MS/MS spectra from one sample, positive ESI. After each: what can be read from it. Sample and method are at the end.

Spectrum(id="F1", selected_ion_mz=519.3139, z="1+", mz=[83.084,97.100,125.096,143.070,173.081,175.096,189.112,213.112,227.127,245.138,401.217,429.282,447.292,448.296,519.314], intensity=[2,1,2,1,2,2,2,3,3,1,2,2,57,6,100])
Likely formula C24H48O10 ([M+Na]+, ion C24H48NaO10+). Estimated probability 0.92. Retention time: 4.9 min.
Possible structures for C24H48O10 [M+Na]+ (probability): CCCCCCCOCCOCCOCCOCCOCCOCCOCCOCCC(=O)O 0.39; CC(O)COC(C)COC(C)COC(C)COC(C)COC(C)COC(C)COCCC(=O)O 0.06; something else 0.55
Assigned peaks: 519.314 C24H48NaO10+ (precursor); 447.292 C21H44NaO8+ (loss of C3H4O2); 227.127 C12H19O4+; 213.112 C11H17O4+; 125.096 C8H13O+

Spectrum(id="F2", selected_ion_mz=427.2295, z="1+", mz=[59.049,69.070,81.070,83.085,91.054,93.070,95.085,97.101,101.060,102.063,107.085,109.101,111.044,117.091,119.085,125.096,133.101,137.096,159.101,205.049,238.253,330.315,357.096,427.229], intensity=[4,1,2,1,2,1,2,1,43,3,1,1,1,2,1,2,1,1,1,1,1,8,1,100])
Likely formula C20H36O8 ([M+Na]+, ion C20H36NaO8+). This ion alone may not settle the call. Estimated probability 0.92. Retention time: 5.0 min.
Assigned peaks: 427.229 C20H36NaO8+ (precursor); 117.091 C6H13O2+; 101.060 C5H9O2+; 95.085 C7H11+; 91.054 C7H7+; 59.049 C3H7O+

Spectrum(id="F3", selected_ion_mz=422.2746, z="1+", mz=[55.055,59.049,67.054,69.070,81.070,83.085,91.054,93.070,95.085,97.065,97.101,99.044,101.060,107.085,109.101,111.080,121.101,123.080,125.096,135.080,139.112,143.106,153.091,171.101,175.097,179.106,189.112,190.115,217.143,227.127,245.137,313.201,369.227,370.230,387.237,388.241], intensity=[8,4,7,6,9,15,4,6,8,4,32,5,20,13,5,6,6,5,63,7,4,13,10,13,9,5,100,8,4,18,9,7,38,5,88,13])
Likely formula C20H36O8 ([M+NH4]+, ion C20H40NO8+). Estimated probability 0.98. Retention time: 5.0 min.
Assigned peaks: 387.237 C20H35O7+ (loss of H2O + NH3); 369.227 C20H33O6+ (loss of 2 H2O + NH3); 313.201 C17H29O5+; 245.137 C12H21O5+; 227.127 C12H19O4+; 217.143 C11H21O4+; 189.112 C9H17O4+; 179.106 C11H15O2+; 175.097 C8H15O4+; 171.101 C9H15O3+; 153.091 C9H13O2+; 143.106 C8H15O2+; 139.112 C9H15O+; 135.080 C9H11O+; 125.096 C8H13O+; 123.080 C8H11O+; 121.101 C9H13+; 111.080 C7H11O+; 109.101 C8H13+; 107.085 C8H11+; 101.060 C5H9O2+; 99.044 C5H7O2+; 97.101 C7H13+; 95.085 C7H11+; 93.070 C7H9+; 91.054 C7H7+; 83.085 C6H11+; 81.070 C6H9+; 69.070 C5H9+; 67.054 C5H7+; 55.055 C4H7+

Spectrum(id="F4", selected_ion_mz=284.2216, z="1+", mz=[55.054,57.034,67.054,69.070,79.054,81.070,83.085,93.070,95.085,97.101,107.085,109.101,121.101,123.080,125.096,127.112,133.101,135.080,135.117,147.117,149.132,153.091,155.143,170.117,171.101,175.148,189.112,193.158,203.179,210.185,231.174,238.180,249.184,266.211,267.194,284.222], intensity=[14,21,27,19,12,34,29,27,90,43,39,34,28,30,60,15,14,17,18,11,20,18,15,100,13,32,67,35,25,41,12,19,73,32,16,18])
The ion is C16H30NO3+. Estimated probability 1.00. Retention time: 5.0 min.
Assigned peaks: 284.222 C16H30NO3+ (precursor); 267.194 C16H27O3+ (loss of NH3); 266.211 C16H28NO2+ (loss of H2O); 249.184 C16H25O2+ (loss of H2O + NH3); 238.180 C14H24NO2+ (loss of C2H6O); 231.174 C16H23O+ (loss of 2 H2O + NH3); 210.185 C13H24NO+ (loss of C3H6O2); 203.179 C15H23+ (loss of CH7NO3); 193.158 C13H21O+ (loss of C3H9NO2); 175.148 C13H19+; 171.101 C9H15O3+; 170.117 C9H16NO2+; 155.143 C10H19O+; 153.091 C9H13O2+; 149.132 C11H17+; 147.117 C11H15+; 135.117 C10H15+; 135.080 C9H11O+; 133.101 C10H13+; 127.112 C8H15O+; 125.096 C8H13O+; 123.080 C8H11O+; 121.101 C9H13+; 109.101 C8H13+; 107.085 C8H11+; 97.101 C7H13+; 95.085 C7H11+; 93.070 C7H9+; 83.085 C6H11+; 81.070 C6H9+; 79.054 C6H7+; 69.070 C5H9+; 67.054 C5H7+; 57.034 C3H5O+; 55.054 C4H7+

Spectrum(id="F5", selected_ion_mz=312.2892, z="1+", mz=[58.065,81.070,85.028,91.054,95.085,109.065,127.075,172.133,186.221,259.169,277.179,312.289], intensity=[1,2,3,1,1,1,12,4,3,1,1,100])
Likely formula C19H38NO2 ([M]+, ion C19H38NO2+). Estimated probability 0.83. Retention time: 5.0 min.
Assigned peaks: 312.289 C19H38NO2+ (precursor); 186.221 C12H28N+; 172.133 C9H18NO2+; 127.075 C7H11O2+; 109.065 C7H9O+; 95.085 C7H11+; 91.054 C7H7+; 85.028 C4H5O2+; 81.070 C6H9+; 58.065 C3H8N+

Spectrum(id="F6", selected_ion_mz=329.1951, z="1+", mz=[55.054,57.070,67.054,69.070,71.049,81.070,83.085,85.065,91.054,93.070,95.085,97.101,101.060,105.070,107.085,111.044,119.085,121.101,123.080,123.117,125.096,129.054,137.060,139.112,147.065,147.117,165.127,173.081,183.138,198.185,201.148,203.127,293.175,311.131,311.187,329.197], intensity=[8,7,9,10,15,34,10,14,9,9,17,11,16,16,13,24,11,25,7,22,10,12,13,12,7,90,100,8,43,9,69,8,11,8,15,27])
The ion is C17H29O6+. Estimated probability 0.93. Retention time: 5.0 min.
Assigned peaks: 329.197 C17H29O6+ (precursor); 293.175 C17H25O4+ (loss of 2 H2O); 203.127 C10H19O4+; 201.148 C11H21O3+; 183.138 C11H19O2+; 173.081 C8H13O4+; 165.127 C11H17O+; 147.117 C11H15+; 147.065 C6H11O4+; 139.112 C9H15O+; 137.060 C8H9O2+; 129.054 C6H9O3+; 125.096 C8H13O+; 123.117 C9H15+; 123.080 C8H11O+; 121.101 C9H13+; 119.085 C9H11+; 111.044 C6H7O2+; 107.085 C8H11+; 105.070 C8H9+; 101.060 C5H9O2+; 97.101 C7H13+; 95.085 C7H11+; 93.070 C7H9+; 91.054 C7H7+; 85.065 C5H9O+; 83.085 C6H11+; 81.070 C6H9+; 71.049 C4H7O+; 69.070 C5H9+; 67.054 C5H7+; 57.070 C4H9+; 55.054 C4H7+

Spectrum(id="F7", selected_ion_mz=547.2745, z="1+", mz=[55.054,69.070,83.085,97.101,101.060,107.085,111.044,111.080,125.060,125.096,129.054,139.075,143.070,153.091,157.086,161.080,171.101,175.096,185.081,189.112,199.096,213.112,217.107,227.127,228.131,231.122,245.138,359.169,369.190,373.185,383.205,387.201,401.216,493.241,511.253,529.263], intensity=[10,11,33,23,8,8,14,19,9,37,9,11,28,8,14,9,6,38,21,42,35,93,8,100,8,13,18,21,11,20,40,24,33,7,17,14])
Tentative composition C26H43O12+. This ion alone may not settle the call. Estimated probability 0.79. Retention time: 5.0 min.
Assigned peaks: 529.263 C26H41O11+ (loss of H2O); 511.253 C26H39O10+ (loss of 2 H2O); 493.241 C26H37O9+ (loss of 3 H2O); 401.216 C20H33O8+; 387.201 C19H31O8+; 383.205 C20H31O7+; 373.185 C18H29O8+; 369.190 C19H29O7+; 359.169 C17H27O8+; 245.138 C12H21O5+; 231.122 C11H19O5+; 227.127 C12H19O4+; 217.107 C10H17O5+; 213.112 C11H17O4+; 199.096 C10H15O4+; 189.112 C9H17O4+; 185.081 C9H13O4+; 175.096 C8H15O4+; 171.101 C9H15O3+; 161.080 C7H13O4+; 157.086 C8H13O3+; 153.091 C9H13O2+; 143.070 C7H11O3+; 139.075 C8H11O2+; 129.054 C6H9O3+; 125.096 C8H13O+; 125.060 C7H9O2+; 111.080 C7H11O+; 111.044 C6H7O2+; 107.085 C8H11+; 101.060 C5H9O2+; 97.101 C7H13+; 83.085 C6H11+; 69.070 C5H9+; 55.054 C4H7+

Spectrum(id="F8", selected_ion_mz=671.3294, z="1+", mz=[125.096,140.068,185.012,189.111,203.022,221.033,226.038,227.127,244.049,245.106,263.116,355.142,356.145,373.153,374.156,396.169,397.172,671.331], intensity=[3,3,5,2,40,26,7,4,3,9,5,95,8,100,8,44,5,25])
No confident match or formula. Retention time: 5.1 min.

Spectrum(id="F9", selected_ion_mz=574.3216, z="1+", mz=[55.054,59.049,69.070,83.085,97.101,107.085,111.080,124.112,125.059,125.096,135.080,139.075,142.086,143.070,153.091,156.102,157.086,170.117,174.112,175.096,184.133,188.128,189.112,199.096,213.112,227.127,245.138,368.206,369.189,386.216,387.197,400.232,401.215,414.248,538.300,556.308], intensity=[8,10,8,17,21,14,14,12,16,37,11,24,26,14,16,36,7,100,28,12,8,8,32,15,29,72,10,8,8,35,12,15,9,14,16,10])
Likely formula C28H47NO11 ([M+H]+, ion C28H48NO11+). Estimated probability 0.90. Retention time: 5.1 min.
Assigned peaks: 538.300 C28H44NO9+ (loss of 2 H2O); 414.248 C21H36NO7+; 401.215 C20H33O8+; 400.232 C20H34NO7+; 386.216 C19H32NO7+; 369.189 C19H29O7+; 368.206 C19H30NO6+; 245.138 C12H21O5+; 227.127 C12H19O4+; 213.112 C11H17O4+; 199.096 C10H15O4+; 189.112 C9H17O4+; 188.128 C9H18NO3+; 184.133 C10H18NO2+; 175.096 C8H15O4+; 174.112 C8H16NO3+; 170.117 C9H16NO2+; 157.086 C8H13O3+; 156.102 C8H14NO2+; 153.091 C9H13O2+; 143.070 C7H11O3+; 142.086 C7H12NO2+; 139.075 C8H11O2+; 135.080 C9H11O+; 125.096 C8H13O+; 125.059 C7H9O2+; 124.112 C8H14N+; 111.080 C7H11O+; 107.085 C8H11+; 97.101 C7H13+; 83.085 C6H11+; 69.070 C5H9+; 59.049 C3H7O+; 55.054 C4H7+

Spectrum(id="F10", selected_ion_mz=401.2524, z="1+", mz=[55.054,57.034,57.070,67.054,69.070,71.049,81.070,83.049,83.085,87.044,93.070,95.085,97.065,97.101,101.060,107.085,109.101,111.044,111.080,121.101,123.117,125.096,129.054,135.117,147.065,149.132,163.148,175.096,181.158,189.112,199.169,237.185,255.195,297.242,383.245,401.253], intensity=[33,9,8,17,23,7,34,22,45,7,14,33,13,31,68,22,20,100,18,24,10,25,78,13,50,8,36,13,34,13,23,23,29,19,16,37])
The ion is C21H37O7+. Estimated probability 0.95. Retention time: 5.4 min.
Assigned peaks: 401.253 C21H37O7+ (precursor); 297.242 C18H33O3+; 255.195 C15H27O3+; 237.185 C15H25O2+; 199.169 C12H23O2+; 189.112 C9H17O4+; 181.158 C12H21O+; 175.096 C8H15O4+; 163.148 C12H19+; 149.132 C11H17+; 147.065 C6H11O4+; 135.117 C10H15+; 129.054 C6H9O3+; 125.096 C8H13O+; 123.117 C9H15+; 121.101 C9H13+; 111.080 C7H11O+; 111.044 C6H7O2+; 109.101 C8H13+; 107.085 C8H11+; 101.060 C5H9O2+; 97.101 C7H13+; 97.065 C6H9O+; 95.085 C7H11+; 93.070 C7H9+; 87.044 C4H7O2+; 83.085 C6H11+; 83.049 C5H7O+; 81.070 C6H9+; 71.049 C4H7O+; 69.070 C5H9+; 67.054 C5H7+; 57.070 C4H9+; 57.034 C3H5O+; 55.054 C4H7+

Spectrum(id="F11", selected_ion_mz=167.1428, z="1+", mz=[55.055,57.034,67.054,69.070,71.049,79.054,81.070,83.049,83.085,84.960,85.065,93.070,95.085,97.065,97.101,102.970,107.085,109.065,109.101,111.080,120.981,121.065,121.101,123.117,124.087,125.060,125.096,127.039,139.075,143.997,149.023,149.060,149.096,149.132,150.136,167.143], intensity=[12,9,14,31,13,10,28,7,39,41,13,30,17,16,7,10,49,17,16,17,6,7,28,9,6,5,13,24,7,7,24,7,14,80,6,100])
The ion is C11H19O+. Estimated probability 1.00. Retention time: 5.4 min.
Assigned peaks: 167.143 C11H19O+ (precursor); 149.132 C11H17+ (loss of H2O); 125.096 C8H13O+ (loss of C3H6); 123.117 C9H15+ (loss of C2H4O); 121.101 C9H13+ (loss of C2H6O); 111.080 C7H11O+ (loss of C4H8); 109.101 C8H13+ (loss of C3H6O); 109.065 C7H9O+ (loss of C4H10); 107.085 C8H11+ (loss of C3H8O); 97.101 C7H13+ (loss of C4H6O); 97.065 C6H9O+ (loss of C5H10); 95.085 C7H11+ (loss of C4H8O); 93.070 C7H9+ (loss of C4H10O); 85.065 C5H9O+ (loss of C6H10); 83.085 C6H11+ (loss of C5H8O); 83.049 C5H7O+ (loss of C6H12); 81.070 C6H9+ (loss of C5H10O); 79.054 C6H7+ (loss of C5H12O); 71.049 C4H7O+ (loss of C7H12); 69.070 C5H9+ (loss of C6H10O); 67.054 C5H7+; 57.034 C3H5O+; 55.055 C4H7+

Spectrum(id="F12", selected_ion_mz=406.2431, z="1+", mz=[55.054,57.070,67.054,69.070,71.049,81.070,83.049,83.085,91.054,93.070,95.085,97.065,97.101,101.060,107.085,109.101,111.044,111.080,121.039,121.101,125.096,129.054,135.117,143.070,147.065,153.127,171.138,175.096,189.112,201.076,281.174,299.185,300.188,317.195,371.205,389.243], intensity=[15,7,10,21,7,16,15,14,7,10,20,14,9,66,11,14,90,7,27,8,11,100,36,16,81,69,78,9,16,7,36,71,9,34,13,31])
Likely formula C19H32O8 ([M+NH4]+, ion C19H36NO8+). Estimated probability 0.97. Retention time: 5.4 min.
Assigned peaks: 371.205 C19H31O7+ (loss of H2O + NH3); 317.195 C16H29O6+ (loss of C3H7NO2); 299.185 C16H27O5+; 281.174 C16H25O4+; 201.076 C9H13O5+; 189.112 C9H17O4+; 175.096 C8H15O4+; 171.138 C10H19O2+; 153.127 C10H17O+; 147.065 C6H11O4+; 143.070 C7H11O3+; 135.117 C10H15+; 129.054 C6H9O3+; 125.096 C8H13O+; 121.101 C9H13+; 111.080 C7H11O+; 111.044 C6H7O2+; 109.101 C8H13+; 107.085 C8H11+; 101.060 C5H9O2+; 97.101 C7H13+; 97.065 C6H9O+; 95.085 C7H11+; 93.070 C7H9+; 91.054 C7H7+; 83.085 C6H11+; 83.049 C5H7O+; 81.070 C6H9+; 71.049 C4H7O+; 69.070 C5H9+; 67.054 C5H7+; 57.070 C4H9+; 55.054 C4H7+

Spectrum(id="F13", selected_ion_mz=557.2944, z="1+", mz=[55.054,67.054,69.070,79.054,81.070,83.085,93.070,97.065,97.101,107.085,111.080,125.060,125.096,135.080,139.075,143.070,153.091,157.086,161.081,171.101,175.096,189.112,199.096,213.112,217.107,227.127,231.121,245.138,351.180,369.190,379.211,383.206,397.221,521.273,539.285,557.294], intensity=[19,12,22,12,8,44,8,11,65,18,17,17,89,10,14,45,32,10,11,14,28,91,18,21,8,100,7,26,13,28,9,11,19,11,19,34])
The ion is C28H45O11+. Estimated probability 0.95. Retention time: 5.4 min.
Assigned peaks: 557.294 C28H45O11+ (precursor); 539.285 C28H43O10+ (loss of H2O); 521.273 C28H41O9+ (loss of 2 H2O); 397.221 C21H33O7+; 383.206 C20H31O7+; 379.211 C21H31O6+; 369.190 C19H29O7+; 351.180 C19H27O6+; 245.138 C12H21O5+; 231.121 C11H19O5+; 227.127 C12H19O4+; 217.107 C10H17O5+; 213.112 C11H17O4+; 199.096 C10H15O4+; 189.112 C9H17O4+; 175.096 C8H15O4+; 171.101 C9H15O3+; 161.081 C7H13O4+; 157.086 C8H13O3+; 153.091 C9H13O2+; 143.070 C7H11O3+; 139.075 C8H11O2+; 135.080 C9H11O+; 125.096 C8H13O+; 125.060 C7H9O2+; 111.080 C7H11O+; 107.085 C8H11+; 97.101 C7H13+; 97.065 C6H9O+; 93.070 C7H9+; 83.085 C6H11+; 81.070 C6H9+; 79.054 C6H7+; 69.070 C5H9+; 67.054 C5H7+; 55.054 C4H7+

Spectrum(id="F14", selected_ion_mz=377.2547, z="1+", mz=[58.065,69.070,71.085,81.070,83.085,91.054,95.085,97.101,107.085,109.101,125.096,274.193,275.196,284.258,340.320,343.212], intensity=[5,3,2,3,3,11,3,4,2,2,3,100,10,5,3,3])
Unknown. Retention time: 5.5 min.

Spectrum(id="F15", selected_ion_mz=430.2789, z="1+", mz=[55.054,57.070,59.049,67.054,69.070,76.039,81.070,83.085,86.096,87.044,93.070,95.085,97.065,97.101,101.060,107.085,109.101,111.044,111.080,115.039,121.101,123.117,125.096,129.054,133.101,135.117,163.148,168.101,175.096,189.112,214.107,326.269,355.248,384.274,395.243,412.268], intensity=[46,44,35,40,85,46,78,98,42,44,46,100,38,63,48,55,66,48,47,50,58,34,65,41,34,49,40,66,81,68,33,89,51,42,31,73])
Likely formula C22H39NO7 ([M+H]+, ion C22H40NO7+). Estimated probability 0.81. Retention time: 5.6 min.
Assigned peaks: 412.268 C22H38NO6+ (loss of H2O); 395.243 C22H35O6+ (loss of H2O + NH3); 384.274 C21H38NO5+ (loss of CH2O2); 355.248 C20H35O5+ (loss of C2H5NO2); 326.269 C19H36NO3+; 214.107 C10H16NO4+; 189.112 C9H17O4+; 175.096 C8H15O4+; 168.101 C9H14NO2+; 163.148 C12H19+; 135.117 C10H15+; 133.101 C10H13+; 129.054 C6H9O3+; 125.096 C8H13O+; 123.117 C9H15+; 121.101 C9H13+; 115.039 C5H7O3+; 111.080 C7H11O+; 111.044 C6H7O2+; 109.101 C8H13+; 107.085 C8H11+; 101.060 C5H9O2+; 97.101 C7H13+; 97.065 C6H9O+; 95.085 C7H11+; 93.070 C7H9+; 87.044 C4H7O2+; 86.096 C5H12N+; 83.085 C6H11+; 81.070 C6H9+; 76.039 C2H6NO2+; 69.070 C5H9+; 67.054 C5H7+; 59.049 C3H7O+; 57.070 C4H9+; 55.054 C4H7+

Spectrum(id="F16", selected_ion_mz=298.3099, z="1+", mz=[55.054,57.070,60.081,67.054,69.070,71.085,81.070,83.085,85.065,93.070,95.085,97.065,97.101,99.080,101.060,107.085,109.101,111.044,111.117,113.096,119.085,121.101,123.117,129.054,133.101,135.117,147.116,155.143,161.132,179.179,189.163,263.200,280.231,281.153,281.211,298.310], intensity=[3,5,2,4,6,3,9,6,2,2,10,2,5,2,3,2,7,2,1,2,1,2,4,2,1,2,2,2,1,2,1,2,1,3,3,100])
The ion is C19H40NO+. Estimated probability 0.99. Retention time: 5.6 min.
Assigned peaks: 298.310 C19H40NO+ (precursor); 155.143 C10H19O+; 135.117 C10H15+; 123.117 C9H15+; 121.101 C9H13+; 113.096 C7H13O+; 111.117 C8H15+; 109.101 C8H13+; 107.085 C8H11+; 99.080 C6H11O+; 97.101 C7H13+; 97.065 C6H9O+; 95.085 C7H11+; 93.070 C7H9+; 85.065 C5H9O+; 83.085 C6H11+; 81.070 C6H9+; 71.085 C5H11+; 69.070 C5H9+; 67.054 C5H7+; 60.081 C3H10N+; 57.070 C4H9+; 55.054 C4H7+

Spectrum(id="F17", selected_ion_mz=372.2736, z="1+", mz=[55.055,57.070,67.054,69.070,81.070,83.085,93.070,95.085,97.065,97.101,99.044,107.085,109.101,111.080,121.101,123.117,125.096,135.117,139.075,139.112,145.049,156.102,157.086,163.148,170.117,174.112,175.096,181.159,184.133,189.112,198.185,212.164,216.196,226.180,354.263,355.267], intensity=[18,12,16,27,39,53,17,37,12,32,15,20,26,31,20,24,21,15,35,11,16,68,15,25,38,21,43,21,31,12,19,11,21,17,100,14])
Likely formula C20H37NO5 ([M+H]+, ion C20H38NO5+). Likely class: Fatty Acyls. Estimated probability 0.84. Retention time: 5.6 min.
Assigned peaks: 354.263 C20H36NO4+ (loss of H2O); 226.180 C13H24NO2+; 216.196 C12H26NO2+; 212.164 C12H22NO2+; 198.185 C12H24NO+; 189.112 C9H17O4+; 184.133 C10H18NO2+; 181.159 C12H21O+; 175.096 C8H15O4+; 174.112 C8H16NO3+; 170.117 C9H16NO2+; 163.148 C12H19+; 157.086 C8H13O3+; 156.102 C8H14NO2+; 145.049 C6H9O4+; 139.112 C9H15O+; 139.075 C8H11O2+; 135.117 C10H15+; 125.096 C8H13O+; 123.117 C9H15+; 121.101 C9H13+; 111.080 C7H11O+; 109.101 C8H13+; 107.085 C8H11+; 99.044 C5H7O2+; 97.101 C7H13+; 97.065 C6H9O+; 95.085 C7H11+; 93.070 C7H9+; 83.085 C6H11+; 81.070 C6H9+; 69.070 C5H9+; 67.054 C5H7+; 57.070 C4H9+; 55.055 C4H7+

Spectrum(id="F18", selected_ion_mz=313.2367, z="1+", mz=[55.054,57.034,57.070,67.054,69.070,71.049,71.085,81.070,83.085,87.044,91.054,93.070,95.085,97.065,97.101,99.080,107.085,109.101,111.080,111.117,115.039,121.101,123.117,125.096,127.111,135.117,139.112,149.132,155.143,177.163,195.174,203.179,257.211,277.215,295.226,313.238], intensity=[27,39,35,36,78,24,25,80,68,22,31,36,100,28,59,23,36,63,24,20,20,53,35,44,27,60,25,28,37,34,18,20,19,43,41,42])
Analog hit: FA 16:1 | [M+H]+ | delta +58.0055 | +C2H2O2. Ion C18H33O4+, neutral C18H32O4. Treat the relationship as a lead only. Retention time: 5.7 min.
Assigned peaks: 313.238 C18H33O4+ (precursor); 295.226 C18H31O3+ (loss of H2O); 277.215 C18H29O2+ (loss of 2 H2O); 177.163 C13H21+; 149.132 C11H17+; 139.112 C9H15O+; 135.117 C10H15+; 127.111 C8H15O+; 125.096 C8H13O+; 123.117 C9H15+; 121.101 C9H13+; 115.039 C5H7O3+; 111.117 C8H15+; 111.080 C7H11O+; 109.101 C8H13+; 107.085 C8H11+; 99.080 C6H11O+; 97.101 C7H13+; 97.065 C6H9O+; 95.085 C7H11+; 93.070 C7H9+; 91.054 C7H7+; 83.085 C6H11+; 81.070 C6H9+; 71.085 C5H11+; 71.049 C4H7O+; 69.070 C5H9+; 67.054 C5H7+; 57.070 C4H9+; 57.034 C3H5O+; 55.054 C4H7+

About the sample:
Source given for the study: built environment
MS platform: Q Exactive
Preparation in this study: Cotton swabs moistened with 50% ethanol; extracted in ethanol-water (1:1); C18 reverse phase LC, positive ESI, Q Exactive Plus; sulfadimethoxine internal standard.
Run details: setting: research building; extract: 50% ethanol; method: C18 positive ESI Q Exactive Plus; material: metal surface swab; surface location: stair_handrail
Title: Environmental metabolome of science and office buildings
